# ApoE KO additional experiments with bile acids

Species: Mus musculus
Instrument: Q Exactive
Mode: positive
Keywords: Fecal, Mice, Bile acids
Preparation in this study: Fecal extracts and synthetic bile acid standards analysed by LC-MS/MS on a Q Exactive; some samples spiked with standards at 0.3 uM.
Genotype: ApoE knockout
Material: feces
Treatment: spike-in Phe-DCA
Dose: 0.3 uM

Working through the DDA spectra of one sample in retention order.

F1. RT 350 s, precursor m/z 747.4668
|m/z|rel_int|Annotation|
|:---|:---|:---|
|747.466|100|precursor|
|729.457|10|C40H66NaO10+ (loss of H2O)|
|703.475|6|C39H68NaO9+ (loss of CO2)|
|697.428|2||
|685.455|2|C37H65O11+ (loss of C3H3Na)|
|501.321|7||
|237.110|34|C11H18NaO4+|
|123.043|2|C5H8NaO2+|
|101.060|10|C5H9O2+|
|59.050|1|C3H7O+|
Nigericin, COC1CC(CC2CCC(C)C(C(C)C(=O)O)O2)OC2(OC(C)(C3CCC(C)(C4OC(C5OC(O)(CO)C(C)CC5C)CC4C)O3)CC2C)C1C or a close isomer (C40H68O11, [M+Na]+).
Structure candidates for C40H68O11 [M+Na]+, most likely first: Nigericin, COC1CC(CC2CCC(C)C(C(C)C(=O)O)O2)OC2(OC(C)(C3CCC(C)(C4OC(C5OC(O)(CO)C(C)CC5C)CC4C)O3)CC2C)C1C, p=0.45; Abierixin, COC1CC(CC(O)CCC(C)C=C(C)C(=O)O)OC2(OC(C)(C3CCC(C)(C4OC(C5OC(O)(CO)C(C)CC5C)CC4C)O3)CC2C)C1C, p=0.10; COC1CC(CC2CCC(C)C(C(C)C(=O)O)O2)OC2(OC(C)(C3CCC(C)(C4OC(C5OC(O)(O)C(C)(O)CC5C)CC4C)C3)CC2C)C1C (in silico), p=0.04; none of these, p=0.41

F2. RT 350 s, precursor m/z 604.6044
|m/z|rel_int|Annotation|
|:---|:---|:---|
|604.603|3|precursor|
|282.279|10|C18H36NO+|
|264.269|100|C18H34N+|
|254.248|3||
|252.269|9|C17H34N+|
|250.253|11|C17H32N+|
|236.238|35|C16H30N+|
|224.237|3||
|216.923|3||
|82.066|6|C5H8N+|
Lipid: Cer 40:1;O2 (C40H79NO3, [M+H-H2O]+). Sum composition; the individual chains are not resolved.

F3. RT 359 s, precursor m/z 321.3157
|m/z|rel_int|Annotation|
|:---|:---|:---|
|321.315|100|precursor|
|303.305|23|C22H39+ (loss of H2O)|
|111.117|19|C8H15+|
|109.102|26|C8H13+|
|97.102|43|C7H13+|
|95.086|37|C7H11+|
|83.086|45|C6H11+|
|81.071|33|C6H9+|
|69.071|41|C5H9+|
|57.071|18|C4H9+|
Composition C22H41O+; not identified further. Likely class: Fatty Acyls.

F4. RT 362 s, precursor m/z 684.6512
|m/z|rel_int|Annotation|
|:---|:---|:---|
|666.641|33|C42H84NO4+ (loss of H2O)|
|310.311|11|C20H40NO+|
|300.290|28|C18H38NO2+|
|282.279|100|C18H36NO+|
|265.253|17|C18H33O+|
|264.269|51|C18H34N+|
|252.269|9|C17H34N+|
|216.923|9||
|86.061|11|C4H8NO+|
|60.045|92|C2H6NO+|
C42H86NO5+; most likely C42H85NO5 as [M+H]+. No structure assigned. Likely class: Sphingolipids.

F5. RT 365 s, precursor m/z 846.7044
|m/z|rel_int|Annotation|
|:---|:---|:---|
|666.640|45|C42H84NO4+|
|310.309|15||
|300.290|26|C18H38NO2+|
|282.279|94|C18H36NO+|
|265.252|19|C18H33O+|
|264.269|52|C18H34N+|
|252.268|13||
|86.060|14|C4H8NO+|
|81.070|10|C6H9+|
|60.045|100|C2H6NO+|
C48H96NO10+; most likely C48H95NO10 as [M+H]+. No structure assigned.

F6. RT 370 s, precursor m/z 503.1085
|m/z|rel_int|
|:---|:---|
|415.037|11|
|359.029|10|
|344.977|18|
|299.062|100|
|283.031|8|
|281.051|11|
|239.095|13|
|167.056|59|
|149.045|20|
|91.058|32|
Not annotated.

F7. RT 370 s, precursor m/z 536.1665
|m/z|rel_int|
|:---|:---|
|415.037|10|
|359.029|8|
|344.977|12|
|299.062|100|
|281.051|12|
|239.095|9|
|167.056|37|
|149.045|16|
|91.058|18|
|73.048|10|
Unassigned.

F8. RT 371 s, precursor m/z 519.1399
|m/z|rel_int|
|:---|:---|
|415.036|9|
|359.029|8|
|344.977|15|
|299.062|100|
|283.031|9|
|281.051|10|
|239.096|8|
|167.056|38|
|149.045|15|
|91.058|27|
No annotation.

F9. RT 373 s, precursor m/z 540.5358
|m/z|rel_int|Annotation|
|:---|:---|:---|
|540.536|100|precursor|
|472.346|9||
|311.295|82|C20H39O2+|
|301.059|8||
|284.295|37|C18H38NO+|
|283.264|34|C18H35O2+|
|256.264|94|C16H34NO+|
|102.092|15|C5H12NO+|
|88.076|17|C4H10NO+|
|70.066|7|C4H8N+|
Composition C34H70NO3+; not identified further.

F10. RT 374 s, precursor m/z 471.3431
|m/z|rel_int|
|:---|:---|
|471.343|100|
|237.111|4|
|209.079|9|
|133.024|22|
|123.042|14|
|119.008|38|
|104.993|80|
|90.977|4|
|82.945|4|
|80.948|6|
Unknown.

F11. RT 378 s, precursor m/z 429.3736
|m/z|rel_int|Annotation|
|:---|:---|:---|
|429.373|29|precursor|
|205.122|12|C13H17O2+|
|191.107|12|C12H15O2+|
|177.091|11|C11H13O2+|
|165.091|100|C10H13O2+|
|163.112|21|C11H15O+|
|149.096|10|C10H13O+|
|85.102|7|C6H13+|
|71.086|12|C5H11+|
|57.071|12|C4H9+|
Composition C29H49O2+; not identified further.

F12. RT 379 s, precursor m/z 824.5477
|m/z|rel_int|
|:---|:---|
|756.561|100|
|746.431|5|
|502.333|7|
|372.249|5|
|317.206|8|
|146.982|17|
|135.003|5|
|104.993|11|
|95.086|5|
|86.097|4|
No confident match or formula.
